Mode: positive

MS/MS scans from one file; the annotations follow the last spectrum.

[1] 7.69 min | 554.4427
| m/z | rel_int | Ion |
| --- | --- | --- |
| 340.322 | 999 | C21H42NO2+ |
| 283.263 | 460 | C18H35O2+ |
| 554.443 | 323 | C32H60NO6+ precursor |
| 102.092 | 289 | C5H12NO+ |
| 123.117 | 281 | C9H15+ |
| 184.074 | 173 | C9H12O4+• |
| 104.107 | 151 | C5H14NO+ |
| 81.070 | 135 | C6H9+ |
| 419.219 | 133 |  |
| 347.196 | 101 |  |
| 341.325 | 100 |  |
| 115.039 | 83 | C5H7O3+ |
| 84.081 | 70 | C5H10N+ |
| 86.097 | 54 | C5H12N+ |
| 185.078 | 51 |  |
| 105.111 | 43 |  |
[2] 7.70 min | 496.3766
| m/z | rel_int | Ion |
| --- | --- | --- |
| 62.061 | 999 | C2H8NO+ |
| 75.044 | 604 | C3H7O2+ |
| 184.074 | 390 | C5H15NO4P+ |
| 98.984 | 274 | H4O4P+ |
| 104.107 | 260 | C5H14NO+ |
| 71.086 | 255 | C5H11+ |
| 323.350 | 243 |  |
| 57.070 | 236 | C4H9+ |
| 453.335 | 207 | C23H50O6P+ (loss of C2H5N) |
| 85.101 | 185 | C6H13+ |
| 155.011 | 124 | C3H8O5P+ |
| 112.051 | 114 |  |
| 341.362 | 107 |  |
| 173.021 | 101 | C3H10O6P+ |
| 355.358 | 100 | C23H47O2+ |
| 57.034 | 99 | C3H5O+ |
| 142.027 | 82 | C2H9NO4P+ |
| 97.101 | 64 | C7H13+ |
| 322.347 | 62 | C22H44N+ |
| 324.354 | 62 |  |
| 490.388 | 57 |  |
| 86.097 | 56 | C5H12N+ |
| 477.356 | 47 |  |
| 124.016 | 46 | C2H7NO3P+ |
[3] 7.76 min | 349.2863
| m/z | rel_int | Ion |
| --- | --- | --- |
| 95.086 | 999 | C7H11+ |
| 61.040 | 975 |  |
| 81.070 | 919 | C6H9+ |
| 332.259 | 787 | C21H34NO2+ (loss of NH3) |
| 109.101 | 556 | C8H13+ |
| 67.055 | 522 | C5H7+ |
| 289.252 | 410 | C20H33O+ (loss of CH4N2O) |
| 123.117 | 287 | C9H15+ |
| 271.243 | 260 | C20H31+ (loss of CH6N2O2) |
| 121.101 | 251 | C9H13+ |
| 93.070 | 228 | C7H9+ |
| 107.086 | 224 | C8H11+ |
| 135.117 | 208 | C10H15+ |
| 83.086 | 204 | C6H11+ |
| 173.133 | 189 | C13H17+ |
| 187.149 | 166 | C14H19+ |
| 149.133 | 146 | C11H17+ |
| 69.070 | 145 | C5H9+ |
| 159.117 | 144 | C12H15+ |
| 57.070 | 129 | C4H9+ |
| 145.101 | 122 | C11H13+ |
| 306.278 | 118 |  |
| 79.055 | 114 | C6H7+ |
| 133.101 | 113 | C10H13+ |
| 151.149 | 112 | C11H19+ |
| 137.133 | 112 | C10H17+ |
| 112.028 | 111 |  |
| 131.086 | 110 | C10H11+ |
| 119.086 | 108 | C9H11+ |
| 97.101 | 106 | C7H13+ |
| 163.149 | 105 | C12H19+ |
| 147.117 | 102 | C11H15+ |
| 71.086 | 98 | C5H11+ |
| 105.070 | 96 | C8H9+ |
| 175.148 | 92 | C13H19+ |
| 55.055 | 88 | C4H7+ |
[4] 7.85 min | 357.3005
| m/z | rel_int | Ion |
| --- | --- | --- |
| 95.086 | 999 | C7H11+ |
| 265.252 | 879 | C18H33O+ (loss of C3H8O3) |
| 339.290 | 859 | C21H39O3+ (loss of H2O) |
| 121.101 | 853 | C9H13+ |
| 135.117 | 791 | C10H15+ |
| 81.070 | 737 | C6H9+ |
| 83.086 | 729 | C6H11+ |
| 247.243 | 688 | C18H31+ |
| 69.070 | 584 | C5H9+ |
| 297.278 | 565 |  |
| 97.101 | 533 | C7H13+ |
| 109.101 | 510 | C8H13+ |
| 67.055 | 440 | C5H7+ |
| 149.133 | 360 | C11H17+ |
| 107.086 | 333 | C8H11+ |
| 123.117 | 267 | C9H15+ |
| 57.071 | 263 | C4H9+ |
| 71.086 | 239 | C5H11+ |
| 298.282 | 238 |  |
| 93.070 | 230 | C7H9+ |
| 55.055 | 215 | C4H7+ |
| 111.117 | 134 | C8H15+ |
| 90.977 | 122 |  |
| 340.293 | 118 |  |
| 79.055 | 111 | C6H7+ |
| 81.034 | 106 |  |
| 151.149 | 106 | C11H19+ |
| 97.065 | 103 | C6H9O+ |
| 163.148 | 97 | C12H19+ |
| 111.081 | 95 | C7H11O+ |
| 220.935 | 92 |  |
| 165.164 | 80 | C12H21+ |
| 85.101 | 68 | C6H13+ |
| 57.034 | 66 | C3H5O+ |
| 68.094 | 60 |  |
[5] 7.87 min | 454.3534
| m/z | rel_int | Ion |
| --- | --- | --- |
| 203.180 | 999 | C15H23+ |
| 269.227 | 980 |  |
| 119.086 | 949 | C9H11+ |
| 89.060 | 929 |  |
| 133.101 | 720 | C10H13+ |
| 91.054 | 681 | C7H7+ |
| 81.070 | 649 | C6H9+ |
| 331.263 | 636 |  |
| 133.086 | 625 |  |
| 171.117 | 599 | C13H15+ |
| 95.086 | 597 | C7H11+ |
| 287.237 | 586 |  |
| 121.101 | 558 | C9H13+ |
| 99.044 | 556 | C5H7O2+ |
| 105.070 | 535 | C8H9+ |
| 67.055 | 528 | C5H7+ |
| 131.086 | 495 | C10H11+ |
| 93.070 | 468 | C7H9+ |
| 189.164 | 422 | C14H21+ |
| 185.133 | 417 | C14H17+ |
| 157.101 | 371 | C12H13+ |
| 107.061 | 368 |  |
| 79.055 | 362 | C6H7+ |
| 147.117 | 361 | C11H15+ |
| 145.102 | 354 | C11H13+ |
| 107.086 | 347 | C8H11+ |
| 117.070 | 339 | C9H9+ |
| 109.102 | 267 | C8H13+ |
| 187.149 | 261 | C14H19+ |
| 199.148 | 250 | C15H19+ |
| 69.070 | 240 | C5H9+ |
| 161.133 | 238 | C12H17+ |
| 175.148 | 227 | C13H19+ |
| 143.086 | 223 | C11H11+ |
| 173.133 | 220 | C13H17+ |
| 135.117 | 213 | C10H15+ |
[6] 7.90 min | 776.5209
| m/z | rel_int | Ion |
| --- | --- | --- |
| 146.982 | 999 | C2H5NaO4P+ |
| 184.074 | 750 |  |
| 86.097 | 544 | C5H12N+ |
| 593.456 | 257 |  |
| 325.212 | 148 |  |
| 95.086 | 104 | C7H11+ |
| 81.070 | 90 | C6H9+ |
| 67.055 | 85 | C5H7+ |
| 90.977 | 83 |  |
| 185.077 | 69 |  |
| 326.216 | 61 |  |
| 571.473 | 60 |  |
| 717.449 | 53 | C39H67NaO8P+ (loss of C3H9N) |
| 121.101 | 51 | C9H13+ |
| 79.055 | 50 | C6H7+ |
| 107.086 | 49 | C8H11+ |
| 594.459 | 49 |  |
| 93.070 | 47 | C7H9+ |
| 135.117 | 41 | C10H15+ |
[7] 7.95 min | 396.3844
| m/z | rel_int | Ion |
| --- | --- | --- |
| 337.310 | 999 | C22H41O2+ (loss of C3H9N) |
| 396.384 | 776 | C25H50NO2+ precursor |
| 69.070 | 272 | C5H9+ |
| 83.086 | 197 | C6H11+ |
| 97.101 | 157 | C7H13+ |
| 155.011 | 114 |  |
| 338.314 | 109 |  |
| 57.070 | 97 | C4H9+ |
| 95.086 | 94 | C7H11+ |
| 376.274 | 93 |  |
| 55.055 | 93 | C4H7+ |
| 81.070 | 83 | C6H9+ |
| 109.101 | 66 | C8H13+ |
| 98.984 | 61 |  |
| 71.086 | 52 | C5H11+ |
| 184.073 | 50 |  |
| 111.117 | 45 | C8H15+ |
| 339.222 | 44 |  |
| 67.055 | 43 | C5H7+ |
[8] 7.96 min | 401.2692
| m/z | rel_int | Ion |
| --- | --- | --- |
| 401.269 | 999 | C25H37O4+ precursor |
| 311.237 | 654 | C22H31O+ (loss of C3H6O3) |
| 293.226 | 482 | C22H29+ |
| 93.070 | 360 | C7H9+ |
| 121.101 | 355 | C9H13+ |
| 81.070 | 345 | C6H9+ |
| 131.086 | 337 | C10H11+ |
| 133.101 | 331 | C10H13+ |
| 119.086 | 330 | C9H11+ |
| 95.086 | 320 | C7H11+ |
| 107.086 | 303 | C8H11+ |
| 161.133 | 290 | C12H17+ |
| 145.101 | 281 | C11H13+ |
| 67.055 | 280 | C5H7+ |
| 147.117 | 273 | C11H15+ |
| 109.101 | 248 | C8H13+ |
| 173.133 | 243 | C13H17+ |
| 159.117 | 240 | C12H15+ |
| 175.148 | 239 | C13H19+ |
| 91.054 | 228 | C7H7+ |
| 269.226 | 227 | C20H29+ |
| 105.070 | 226 | C8H9+ |
| 135.117 | 214 | C10H15+ |
| 171.117 | 202 | C13H15+ |
| 215.180 | 202 | C16H23+ |
| 201.164 | 186 | C15H21+ |
| 187.148 | 181 | C14H19+ |
| 117.070 | 172 | C9H9+ |
| 79.055 | 168 | C6H7+ |
| 149.133 | 165 | C11H17+ |
| 163.148 | 164 | C12H19+ |
| 135.081 | 163 | C9H11O+ |
| 185.133 | 161 | C14H17+ |
| 169.102 | 160 | C13H13+ |
| 157.101 | 145 | C12H13+ |
| 183.117 | 144 | C14H15+ |
[9] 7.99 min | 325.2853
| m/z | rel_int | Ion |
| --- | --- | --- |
| 61.040 | 999 |  |
| 282.279 | 190 | C18H36NO+ (loss of HNCO) |
| 83.086 | 133 | C6H11+ |
| 95.086 | 126 | C7H11+ |
| 69.070 | 123 | C5H9+ |
| 97.101 | 119 | C7H13+ |
| 265.253 | 118 | C18H33O+ (loss of CH4N2O) |
| 81.070 | 104 | C6H9+ |
| 121.101 | 92 | C9H13+ |
| 247.242 | 90 | C18H31+ (loss of CH6N2O2) |
| 135.117 | 87 | C10H15+ |
| 109.101 | 75 | C8H13+ |
| 57.070 | 67 | C4H9+ |
| 111.117 | 65 | C8H15+ |
| 149.133 | 53 | C11H17+ |
| 67.055 | 51 | C5H7+ |
| 107.086 | 43 | C8H11+ |
| 71.086 | 40 | C5H11+ |
[10] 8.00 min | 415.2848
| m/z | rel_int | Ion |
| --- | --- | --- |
| 311.237 | 999 | C22H31O+ |
| 184.073 | 679 | C9H12O4+• |
| 293.227 | 591 | C22H29+ |
| 415.286 | 501 | C26H39O4+ precursor |
| 81.070 | 463 | C6H9+ |
| 121.101 | 426 | C9H13+ |
| 119.086 | 374 | C9H11+ |
| 107.086 | 361 | C8H11+ |
| 95.086 | 342 | C7H11+ |
| 161.133 | 333 | C12H17+ |
| 147.117 | 318 | C11H15+ |
| 133.101 | 306 | C10H13+ |
| 67.055 | 295 | C5H7+ |
| 175.149 | 290 | C13H19+ |
| 131.086 | 275 | C10H11+ |
| 185.133 | 270 | C14H17+ |
| 109.101 | 266 | C8H13+ |
| 93.070 | 252 | C7H9+ |
| 269.227 | 247 | C20H29+ |
| 135.081 | 231 | C9H11O+ |
| 227.180 | 231 | C17H23+ |
| 171.117 | 221 | C13H15+ |
| 117.070 | 219 | C9H9+ |
| 90.977 | 217 |  |
| 159.118 | 207 | C12H15+ |
| 150.058 | 207 |  |
| 223.148 | 141 | C17H19+ |
| 149.133 | 140 | C11H17+ |
| 149.096 | 136 | C10H13O+ |
| 213.164 | 134 | C16H21+ |
| 91.054 | 134 | C7H7+ |
| 104.053 | 133 |  |
| 211.149 | 129 | C16H19+ |
| 199.148 | 129 | C15H19+ |
| 187.149 | 129 | C14H19+ |
| 57.071 | 120 | C4H9+ |
[11] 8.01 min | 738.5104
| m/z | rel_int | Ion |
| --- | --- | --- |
| 313.273 | 999 | C19H37O3+ |
| 597.487 | 869 |  |
| 184.074 | 707 | C5H15NO4P+ |
| 95.086 | 450 | C7H11+ |
| 81.070 | 397 | C6H9+ |
| 57.070 | 361 | C4H9+ |
| 67.055 | 289 | C5H7+ |
| 91.054 | 282 | C7H7+ |
| 93.070 | 272 | C7H9+ |
| 71.086 | 258 | C5H11+ |
| 85.101 | 249 | C6H13+ |
| 79.055 | 228 | C6H7+ |
| 105.070 | 221 | C8H9+ |
| 117.070 | 220 | C9H9+ |
| 131.086 | 215 | C10H11+ |
| 109.101 | 186 | C8H13+ |
| 107.086 | 182 | C8H11+ |
| 119.086 | 172 | C9H11+ |
| 598.494 | 172 |  |
| 133.101 | 153 | C10H13+ |
| 86.097 | 153 | C5H12N+ |
| 83.086 | 150 | C6H11+ |
| 69.070 | 136 | C5H9+ |
| 159.117 | 73 | C12H15+ |
| 328.263 | 67 | C22H34NO+ |
| 145.101 | 62 | C11H13+ |
| 97.101 | 55 | C7H13+ |
| 129.070 | 54 | C10H9+ |
| 555.405 | 49 |  |
| 123.117 | 49 | C9H15+ |
| 311.258 | 49 | C19H35O3+ |
| 447.351 | 48 |  |
| 201.165 | 47 | C15H21+ |
| 55.055 | 44 | C4H7+ |
| 143.085 | 43 | C11H11+ |
| 121.102 | 42 | C9H13+ |
[12] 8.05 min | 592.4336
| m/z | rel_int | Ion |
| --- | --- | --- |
| 184.074 | 999 | C5H15NO4P+ |
| 104.107 | 845 | C5H14NO+ |
| 86.097 | 166 | C5H12N+ |
| 592.439 | 91 | C31H63NO7P+ precursor |
| 125.000 | 77 | C2H6O4P+ |
| 574.425 | 64 | C31H61NO6P+ (loss of H2O) |
| 60.081 | 60 | C3H10N+ |

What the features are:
1 (554.4427): Composition C32H60NO6+; not identified further.
2 (496.3766): Composition C25H55NO6P+; not identified further. Class: Glycerophospholipids.
3 (349.2863): C21H37N2O2+; most likely C21H36N2O2 as [M+H]+. No structure assigned.
Ranked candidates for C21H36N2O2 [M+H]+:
- CCCCCC=CCC=CCC=CCCCCCCC(=O)NC(N)=O (in silico), p=0.22
- not listed, p=0.78
4 (357.3005): [M+H]+ of MG 18:1, C21H40O4; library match, given at the level the spectrum supports. Class: monoacylglycerol.
5 (454.3534): C26H48NO5+; most likely C26H44O5 as [M+NH4]+. No structure assigned.
Ranked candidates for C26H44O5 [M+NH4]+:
- CCCCCC=CCC=CCC=CCC=CCCCC(=O)OCCOCCOCCO (in silico), p=0.16
- not listed, p=0.84
6 (776.5209): C42H76NNaO8P+; most likely C42H76NO8P as [M+Na]+. No structure assigned. Class: Glycerophospholipids.
7 (396.3844): C25H50NO2+; most likely C25H50NO2 as [M]+. No structure assigned.
8 (401.2692): Composition C25H37O4+; not identified further.
9 (325.2853): Composition C19H37N2O2+; not identified further. Class: Carboximidic acids and derivatives.
10 (415.2848): Formula only (level 4): ion C26H39O4+; adduct uncertain.
11 (738.5104): Composition C41H73NO8P+; not identified further. Class: Glycerophospholipids.
12 (592.4336): Fragments are those of a lysophosphatidylcholine. Mass fits LPC 23:1, C31H62NO7P, as [M+H]+.
